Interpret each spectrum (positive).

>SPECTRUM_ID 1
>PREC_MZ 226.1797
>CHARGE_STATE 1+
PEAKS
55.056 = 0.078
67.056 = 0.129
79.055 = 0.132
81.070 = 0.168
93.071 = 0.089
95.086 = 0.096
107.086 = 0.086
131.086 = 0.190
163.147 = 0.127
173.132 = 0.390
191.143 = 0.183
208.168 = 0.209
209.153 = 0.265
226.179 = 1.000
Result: Ion formula C13H24NO2+; adduct and structure open. Retention time: 3.1 min.
Assigned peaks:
226.179 C13H24NO2+ (precursor)
209.153 C13H21O2+ (NH3 lost)
191.143 C13H19O+ (H2O + NH3 lost)
173.132 C13H17+ (2 H2O + NH3 lost)
131.086 C10H11+ (C3H13NO2 lost)
107.086 C8H11+
95.086 C7H11+
93.071 C7H9+
81.070 C6H9+

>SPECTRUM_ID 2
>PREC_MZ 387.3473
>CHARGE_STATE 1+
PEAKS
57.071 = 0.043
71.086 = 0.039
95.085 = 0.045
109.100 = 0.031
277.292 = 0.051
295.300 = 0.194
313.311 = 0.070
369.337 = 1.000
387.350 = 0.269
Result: Ion formula C23H47O4+; adduct and structure open. Class: Glycerolipids. Retention time: 4.7 min.
Assigned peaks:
387.350 C23H47O4+ (precursor)
369.337 C23H45O3+ (H2O lost)
313.311 C20H41O2+ (C3H6O2 lost)
295.300 C20H39O+ (C3H8O3 lost)
95.085 C7H11+

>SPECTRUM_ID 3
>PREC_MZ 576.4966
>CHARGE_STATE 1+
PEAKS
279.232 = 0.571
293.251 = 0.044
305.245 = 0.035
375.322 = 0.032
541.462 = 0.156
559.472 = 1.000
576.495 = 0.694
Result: C36H66NO4+; most likely C36H62O4 as [M+NH4]+. No structure assigned. Retention time: 4.1 min.
Assigned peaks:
576.495 C36H66NO4+ (precursor)
559.472 C36H63O4+ (NH3 lost)
541.462 C36H61O3+ (H2O + NH3 lost)
279.232 C18H31O2+

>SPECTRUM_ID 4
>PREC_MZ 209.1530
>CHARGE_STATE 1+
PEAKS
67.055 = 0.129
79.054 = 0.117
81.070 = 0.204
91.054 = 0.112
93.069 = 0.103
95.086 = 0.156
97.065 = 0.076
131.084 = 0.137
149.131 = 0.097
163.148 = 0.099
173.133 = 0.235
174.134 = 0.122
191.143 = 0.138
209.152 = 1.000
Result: Ion formula C13H21O2+; adduct and structure open. Possibly an in-source product of scan 1. Retention time: 3.2 min.
Assigned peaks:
209.152 C13H21O2+ (precursor)
191.143 C13H19O+ (H2O lost)
173.133 C13H17+ (2 H2O lost)
163.148 C12H19+ (CH2O2 lost)
97.065 C6H9O+
95.086 C7H11+
93.069 C7H9+
91.054 C7H7+
81.070 C6H9+
79.054 C6H7+
67.055 C5H7+

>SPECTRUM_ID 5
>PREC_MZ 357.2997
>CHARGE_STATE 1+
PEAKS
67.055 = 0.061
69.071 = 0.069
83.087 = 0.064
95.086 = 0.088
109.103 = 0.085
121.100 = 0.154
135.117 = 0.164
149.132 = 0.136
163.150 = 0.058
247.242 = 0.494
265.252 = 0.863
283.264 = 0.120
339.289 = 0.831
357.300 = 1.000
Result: [M+H]+ of MG 18:1, C21H40O4; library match, given at the level the spectrum supports. Retention time: 3.2 min.
Assigned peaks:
357.300 C21H41O4+ (precursor)
339.289 C21H39O3+ (H2O lost)
283.264 C18H35O2+ (C3H6O2 lost)
265.252 C18H33O+ (C3H8O3 lost)
247.242 C18H31+
149.132 C11H17+
135.117 C10H15+
121.100 C9H13+
95.086 C7H11+

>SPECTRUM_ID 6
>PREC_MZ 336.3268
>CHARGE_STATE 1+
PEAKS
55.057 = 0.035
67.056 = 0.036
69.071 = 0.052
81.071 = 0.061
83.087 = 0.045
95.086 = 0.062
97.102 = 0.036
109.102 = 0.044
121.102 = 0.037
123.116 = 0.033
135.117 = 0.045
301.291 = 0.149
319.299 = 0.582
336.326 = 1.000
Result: Ion formula C22H42NO+; adduct and structure open. Retention time: 3.9 min.
Assigned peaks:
336.326 C22H42NO+ (precursor)
319.299 C22H39O+ (NH3 lost)
301.291 C22H37+ (H2O + NH3 lost)
135.117 C10H15+
121.102 C9H13+
109.102 C8H13+
97.102 C7H13+
95.086 C7H11+

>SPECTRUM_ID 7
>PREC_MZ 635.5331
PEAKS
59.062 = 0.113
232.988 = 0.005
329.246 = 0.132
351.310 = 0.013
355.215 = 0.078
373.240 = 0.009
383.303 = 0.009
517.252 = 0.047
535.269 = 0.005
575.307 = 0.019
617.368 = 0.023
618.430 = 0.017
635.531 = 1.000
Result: Unknown. Retention time: 3.3 min.

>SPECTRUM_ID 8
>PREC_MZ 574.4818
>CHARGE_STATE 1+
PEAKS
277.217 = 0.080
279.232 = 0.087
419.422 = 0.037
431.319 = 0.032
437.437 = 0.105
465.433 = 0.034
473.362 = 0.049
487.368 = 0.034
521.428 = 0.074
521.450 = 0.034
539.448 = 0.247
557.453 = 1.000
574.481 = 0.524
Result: Ion formula C36H64NO4+; adduct and structure open. Retention time: 4.1 min.
Assigned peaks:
574.481 C36H64NO4+ (precursor)
557.453 C36H61O4+ (NH3 lost)
539.448 C36H59O3+ (H2O + NH3 lost)
473.362 C30H49O4+
437.437 C29H57O2+
279.232 C18H31O2+
277.217 C18H29O2+

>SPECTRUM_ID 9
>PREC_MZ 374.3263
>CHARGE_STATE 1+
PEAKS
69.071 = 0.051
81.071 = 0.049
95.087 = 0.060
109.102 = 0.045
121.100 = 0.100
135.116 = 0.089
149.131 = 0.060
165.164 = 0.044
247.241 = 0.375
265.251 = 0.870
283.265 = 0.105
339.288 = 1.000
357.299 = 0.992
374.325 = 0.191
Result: Lipid MG 18:1 (C21H40O4, [M+NH4]+); chains and positions are not fixed. Retention time: 3.0 min.
Assigned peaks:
374.325 C21H44NO4+ (precursor)
357.299 C21H41O4+ (NH3 lost)
339.288 C21H39O3+ (H2O + NH3 lost)
247.241 C18H31+
165.164 C12H21+
135.116 C10H15+
109.102 C8H13+
95.087 C7H11+
69.071 C5H9+

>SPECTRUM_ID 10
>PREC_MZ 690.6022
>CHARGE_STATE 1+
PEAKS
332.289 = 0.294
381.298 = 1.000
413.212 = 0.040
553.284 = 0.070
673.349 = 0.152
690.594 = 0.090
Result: Ion formula C41H81NNaO5+; adduct and structure open. Another ion of the same compound would help confirm this. Retention time: 3.7 min.

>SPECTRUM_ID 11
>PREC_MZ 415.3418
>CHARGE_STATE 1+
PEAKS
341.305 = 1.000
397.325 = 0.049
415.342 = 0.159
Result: C24H47O5+; most likely C24H46O5 as [M+H]+. No structure assigned. Retention time: 4.5 min.
Assigned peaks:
415.342 C24H47O5+ (precursor)
341.305 C21H41O3+ (C3H6O2 lost)

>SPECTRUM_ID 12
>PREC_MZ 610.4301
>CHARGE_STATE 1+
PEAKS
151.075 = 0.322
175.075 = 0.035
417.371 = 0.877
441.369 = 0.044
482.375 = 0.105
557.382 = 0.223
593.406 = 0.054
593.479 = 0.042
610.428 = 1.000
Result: C34H60NO8+; most likely C34H56O8 as [M+NH4]+. No structure assigned. Class: Prenol lipids. Retention time: 3.1 min.
Ranked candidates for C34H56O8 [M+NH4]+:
19% Cc1c(OC2OC(C(=O)O)C(O)C(O)C2O)cc2c(c1C)OC(C)(CCCC(C)CCCC(C)CCCC(C)C)CC2 (in silico)
81% none of these
Assigned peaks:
610.428 C34H60NO8+ (precursor)
593.406 C34H57O8+ (NH3 lost)
557.382 C34H53O6+ (2 H2O + NH3 lost)
482.375 C32H50O3+•
417.371 C28H49O2+
151.075 C9H11O2+

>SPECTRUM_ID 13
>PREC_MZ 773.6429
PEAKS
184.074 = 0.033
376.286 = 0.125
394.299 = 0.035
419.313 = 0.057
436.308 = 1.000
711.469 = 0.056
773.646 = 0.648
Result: Unknown. Retention time: 4.6 min.

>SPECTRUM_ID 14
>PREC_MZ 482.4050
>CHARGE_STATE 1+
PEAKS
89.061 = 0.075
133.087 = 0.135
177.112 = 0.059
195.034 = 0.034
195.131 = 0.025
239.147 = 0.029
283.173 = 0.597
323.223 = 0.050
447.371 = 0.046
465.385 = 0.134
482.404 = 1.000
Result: C25H56NO7+; most likely C25H52O7 as [M+NH4]+. No structure assigned. Class: Organooxygen compounds. Retention time: 3.6 min.
Ranked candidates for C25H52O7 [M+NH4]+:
22% CCCCCCCCCCCCCOCCOCCOCCOCCOCCOCCO
10% CCCCCCCCCCCC(C)OCCOCCOCCOCCOCCOCCO (in silico)
68% none of these
Assigned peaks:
482.404 C25H56NO7+ (precursor)
283.173 C12H27O7+
239.147 C10H23O6+

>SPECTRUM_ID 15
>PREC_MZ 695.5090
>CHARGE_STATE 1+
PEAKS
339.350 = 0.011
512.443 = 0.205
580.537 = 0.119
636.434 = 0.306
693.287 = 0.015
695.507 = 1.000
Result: Lipid SM 32:2;O2 (C37H73N2O6P, [M+Na]+); chains and positions are not fixed. Retention time: 4.6 min.
Assigned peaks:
695.507 C37H73N2NaO6P+ (precursor)
636.434 C34H64NNaO6P+ (C3H9N lost)

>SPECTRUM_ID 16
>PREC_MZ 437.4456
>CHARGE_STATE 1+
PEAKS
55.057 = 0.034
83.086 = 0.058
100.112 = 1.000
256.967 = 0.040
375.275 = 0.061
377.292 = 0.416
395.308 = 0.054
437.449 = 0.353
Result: C28H57N2O+; most likely C28H56N2O as [M+H]+. No structure assigned. Retention time: 4.6 min.
Assigned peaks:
437.449 C28H57N2O+ (precursor)
100.112 C6H14N+
83.086 C6H11+

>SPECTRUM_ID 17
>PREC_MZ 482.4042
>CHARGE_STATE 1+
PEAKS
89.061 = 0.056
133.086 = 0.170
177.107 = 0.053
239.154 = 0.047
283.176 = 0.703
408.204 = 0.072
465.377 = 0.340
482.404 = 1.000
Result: C25H56NO7+; most likely C25H52O7 as [M+NH4]+. No structure assigned. Class: Organooxygen compounds. Retention time: 4.4 min.
Ranked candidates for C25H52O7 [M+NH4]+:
22% CCCCCCCCCCCCCOCCOCCOCCOCCOCCOCCO
10% CCCCCCCCCCCC(C)OCCOCCOCCOCCOCCOCCO (in silico)
68% none of these
Assigned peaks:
482.404 C25H56NO7+ (precursor)
465.377 C25H53O7+ (NH3 lost)
283.176 C12H27O7+

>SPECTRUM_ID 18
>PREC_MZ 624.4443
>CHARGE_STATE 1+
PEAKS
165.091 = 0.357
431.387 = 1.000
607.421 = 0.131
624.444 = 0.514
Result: C35H62NO8+; most likely C35H58O8 as [M+NH4]+. No structure assigned. Class: Prenol lipids. Retention time: 3.2 min.
Ranked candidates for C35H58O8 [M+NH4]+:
23% Cc1c(C)c2c(c(C)c1OC1OC(C(=O)O)C(O)C(O)C1O)CCC(C)(CCCC(C)CCCC(C)CCCC(C)C)O2 (in silico)
77% none of these
Assigned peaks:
624.444 C35H62NO8+ (precursor)
607.421 C35H59O8+ (NH3 lost)
431.387 C29H51O2+
165.091 C10H13O2+

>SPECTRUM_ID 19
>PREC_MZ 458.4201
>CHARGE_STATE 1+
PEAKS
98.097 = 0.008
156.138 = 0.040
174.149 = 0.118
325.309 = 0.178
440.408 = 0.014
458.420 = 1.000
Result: C27H56NO4+; most likely C27H55NO4 as [M+H]+. No structure assigned. Retention time: 5.2 min.
Ranked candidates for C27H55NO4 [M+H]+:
10% CCCCCCCCCCCCCCCCCC(=O)OC(C)CN(CC(C)O)CC(C)O (in silico)
90% none of these
Assigned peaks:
458.420 C27H56NO4+ (precursor)
440.408 C27H54NO3+ (H2O lost)
325.309 C21H41O2+
174.149 C9H20NO2+
156.138 C9H18NO+
98.097 C6H12N+

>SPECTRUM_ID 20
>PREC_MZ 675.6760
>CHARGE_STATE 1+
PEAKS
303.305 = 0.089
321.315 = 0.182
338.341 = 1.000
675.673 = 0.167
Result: Ion formula C44H87N2O2+; adduct and structure open. Class: Fatty Acyls. Retention time: 4.6 min.
Assigned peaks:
675.673 C44H87N2O2+ (precursor)
338.341 C22H44NO+
321.315 C22H41O+
303.305 C22H39+

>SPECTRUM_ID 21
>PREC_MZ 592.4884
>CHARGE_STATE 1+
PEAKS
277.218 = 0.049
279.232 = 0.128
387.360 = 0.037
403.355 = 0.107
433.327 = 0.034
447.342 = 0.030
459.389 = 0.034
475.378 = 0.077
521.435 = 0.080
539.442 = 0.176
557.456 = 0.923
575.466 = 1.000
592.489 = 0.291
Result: C36H66NO5+; most likely C36H62O5 as [M+NH4]+. No structure assigned. Retention time: 3.0 min.
Assigned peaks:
592.489 C36H66NO5+ (precursor)
575.466 C36H63O5+ (NH3 lost)
557.456 C36H61O4+ (H2O + NH3 lost)
521.435 C36H57O2+ (H9NO3 lost)
475.378 C30H51O4+
403.355 C27H47O2+
279.232 C18H31O2+

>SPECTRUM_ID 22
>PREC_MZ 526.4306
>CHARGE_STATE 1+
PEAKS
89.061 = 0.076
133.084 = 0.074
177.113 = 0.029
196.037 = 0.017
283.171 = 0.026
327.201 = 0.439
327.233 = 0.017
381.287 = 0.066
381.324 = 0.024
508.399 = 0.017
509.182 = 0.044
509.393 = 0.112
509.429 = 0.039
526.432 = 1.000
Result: C27H60NO8+; most likely C27H56O8 as [M+NH4]+. No structure assigned. Retention time: 4.1 min.
Ranked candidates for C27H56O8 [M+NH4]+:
8% CCCCCCCCCCCCCOCCOCCOCCOCCOCCOCCOCCO
6% CCCCCCCCCCCC(C)OCCOCCOCCOCCOCCOCCOCCO (in silico)
86% none of these
Assigned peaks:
526.432 C27H60NO8+ (precursor)
381.287 C19H41O7+
327.201 C14H31O8+

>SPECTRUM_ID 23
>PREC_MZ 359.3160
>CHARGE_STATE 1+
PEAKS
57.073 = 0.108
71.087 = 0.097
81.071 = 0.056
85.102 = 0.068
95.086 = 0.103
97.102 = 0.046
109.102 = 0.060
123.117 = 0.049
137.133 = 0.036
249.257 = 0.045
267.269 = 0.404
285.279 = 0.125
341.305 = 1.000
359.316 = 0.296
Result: [M+H]+ of C21H42O4. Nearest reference: MG 18:0; the fit is partial. (monoacylglycerol). Retention time: 3.8 min.
Assigned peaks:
359.316 C21H43O4+ (precursor)
341.305 C21H41O3+ (H2O lost)
285.279 C18H37O2+ (C3H6O2 lost)
267.269 C18H35O+ (C3H8O3 lost)
249.257 C18H33+
137.133 C10H17+
123.117 C9H15+
109.102 C8H13+
97.102 C7H13+
95.086 C7H11+
85.102 C6H13+

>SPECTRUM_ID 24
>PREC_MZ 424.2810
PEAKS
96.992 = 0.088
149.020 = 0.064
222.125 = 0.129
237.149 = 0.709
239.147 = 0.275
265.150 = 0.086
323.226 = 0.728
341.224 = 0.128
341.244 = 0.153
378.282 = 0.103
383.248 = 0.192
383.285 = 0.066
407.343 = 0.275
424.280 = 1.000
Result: Unassigned. Retention time: 3.4 min.

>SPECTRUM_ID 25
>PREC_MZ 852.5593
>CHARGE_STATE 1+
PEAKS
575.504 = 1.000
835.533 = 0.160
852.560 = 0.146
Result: C43H83NO13P+; most likely C43H79O13P as [M+NH4]+. No structure assigned. Retention time: 5.3 min.
Assigned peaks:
852.560 C43H83NO13P+ (precursor)
835.533 C43H80O13P+ (NH3 lost)
575.504 C37H67O4+

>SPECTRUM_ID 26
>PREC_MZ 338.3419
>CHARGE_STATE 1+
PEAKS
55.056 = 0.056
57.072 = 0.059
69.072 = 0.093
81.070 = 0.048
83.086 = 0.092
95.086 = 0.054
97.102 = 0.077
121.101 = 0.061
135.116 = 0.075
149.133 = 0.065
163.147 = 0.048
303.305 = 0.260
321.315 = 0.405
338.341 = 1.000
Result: Ion formula C22H44NO+; adduct and structure open. Class: Fatty Acyls. Retention time: 4.6 min.
Assigned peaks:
338.341 C22H44NO+ (precursor)
321.315 C22H41O+ (NH3 lost)
303.305 C22H39+ (H2O + NH3 lost)
149.133 C11H17+
135.116 C10H15+
121.101 C9H13+
97.102 C7H13+
95.086 C7H11+
83.086 C6H11+
81.070 C6H9+

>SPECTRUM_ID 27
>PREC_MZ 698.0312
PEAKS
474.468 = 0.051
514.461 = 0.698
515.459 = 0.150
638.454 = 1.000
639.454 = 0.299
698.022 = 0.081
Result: No confident match or formula. Retention time: 5.3 min.

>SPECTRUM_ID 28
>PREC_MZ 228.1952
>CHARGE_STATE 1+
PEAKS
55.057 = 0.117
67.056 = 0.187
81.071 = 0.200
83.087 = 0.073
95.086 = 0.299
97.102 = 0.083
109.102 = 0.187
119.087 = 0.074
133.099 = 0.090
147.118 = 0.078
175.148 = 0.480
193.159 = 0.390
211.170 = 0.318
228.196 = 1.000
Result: Ion formula C13H26NO2+; adduct and structure open. Class: Fatty Acyls. Retention time: 3.1 min.
Assigned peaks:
228.196 C13H26NO2+ (precursor)
211.170 C13H23O2+ (NH3 lost)
193.159 C13H21O+ (H2O + NH3 lost)
175.148 C13H19+ (2 H2O + NH3 lost)
109.102 C8H13+
97.102 C7H13+
95.086 C7H11+
81.071 C6H9+

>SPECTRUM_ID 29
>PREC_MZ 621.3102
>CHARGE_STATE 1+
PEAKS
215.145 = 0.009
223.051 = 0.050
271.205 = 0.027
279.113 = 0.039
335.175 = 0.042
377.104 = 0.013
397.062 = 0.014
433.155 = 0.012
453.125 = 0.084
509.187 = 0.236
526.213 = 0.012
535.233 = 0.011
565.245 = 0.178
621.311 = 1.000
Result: C33H51O7P2+; most likely C33H50O7P2 as [M+H]+. No structure assigned. Retention time: 5.1 min.
Ranked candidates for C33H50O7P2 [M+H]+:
30% CC(C)(C)c1ccc(OP2OCC3(CO2)COP(=O)(Oc2ccc(C(C)(C)C)cc2C(C)(C)C)OC3)c(C(C)(C)C)c1
4% CC(C)(C)c1ccc(OP2(=O)OCC3(CO2)COP(=O)(c2ccc(C(C)(C)C)cc2C(C)(C)C)OC3)c(C(C)(C)C)c1 (in silico)
66% none of these
Assigned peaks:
621.311 C33H51O7P2+ (precursor)
565.245 C29H43O7P2+ (C4H8 lost)
509.187 C25H35O7P2+
453.125 C21H27O7P2+
433.155 C19H31O7P2+
397.062 C17H19O7P2+
271.205 C19H27O+

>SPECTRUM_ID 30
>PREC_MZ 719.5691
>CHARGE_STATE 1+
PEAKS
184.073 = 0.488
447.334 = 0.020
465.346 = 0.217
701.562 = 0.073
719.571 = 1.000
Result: C39H80N2O7P+; most likely C39H79N2O7P as [M+H]+. No structure assigned. Retention time: 5.0 min.
Assigned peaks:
719.571 C39H80N2O7P+ (precursor)
701.562 C39H78N2O6P+ (H2O lost)
465.346 C23H50N2O5P+
184.073 C5H15NO4P+

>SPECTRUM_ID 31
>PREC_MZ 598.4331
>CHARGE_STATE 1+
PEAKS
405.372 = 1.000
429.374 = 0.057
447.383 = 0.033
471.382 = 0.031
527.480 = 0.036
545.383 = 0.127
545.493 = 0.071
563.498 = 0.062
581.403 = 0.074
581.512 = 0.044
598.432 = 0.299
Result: C33H60NO8+; most likely C33H56O8 as [M+NH4]+. No structure assigned. Retention time: 3.9 min.
Ranked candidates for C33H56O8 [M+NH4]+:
21% CCCCCCCCCCCCCCCCCCCCCc1cc(O)cc(OC2OC(C(=O)O)C(O)C(O)C2O)c1 (in silico)
79% none of these
Assigned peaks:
598.432 C33H60NO8+ (precursor)
581.403 C33H57O8+ (NH3 lost)
545.383 C33H53O6+ (2 H2O + NH3 lost)
429.374 C29H49O2+
405.372 C27H49O2+

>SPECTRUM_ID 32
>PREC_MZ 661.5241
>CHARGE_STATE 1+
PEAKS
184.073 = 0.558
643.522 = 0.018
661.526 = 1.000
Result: C36H74N2O6P+; most likely C36H73N2O6P as [M+H]+. No structure assigned. Class: Sphingolipids. Retention time: 4.8 min.
Assigned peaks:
661.526 C36H74N2O6P+ (precursor)
184.073 C5H15NO4P+

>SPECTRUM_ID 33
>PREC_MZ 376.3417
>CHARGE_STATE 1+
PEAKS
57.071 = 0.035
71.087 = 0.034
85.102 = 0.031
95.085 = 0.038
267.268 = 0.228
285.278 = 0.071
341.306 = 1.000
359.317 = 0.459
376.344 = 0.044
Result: C21H46NO4+; most likely C21H42O4 as [M+NH4]+. No structure assigned. Class: Glycerolipids. Retention time: 3.7 min.
Assigned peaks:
376.344 C21H46NO4+ (precursor)
359.317 C21H43O4+ (NH3 lost)
341.306 C21H41O3+ (H2O + NH3 lost)
285.278 C18H37O2+ (C3H9NO2 lost)
267.268 C18H35O+

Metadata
Organism: Homo sapiens
Clinical group: healthy control
Method: positive mode QTOF
Material: fasted plasma
Title: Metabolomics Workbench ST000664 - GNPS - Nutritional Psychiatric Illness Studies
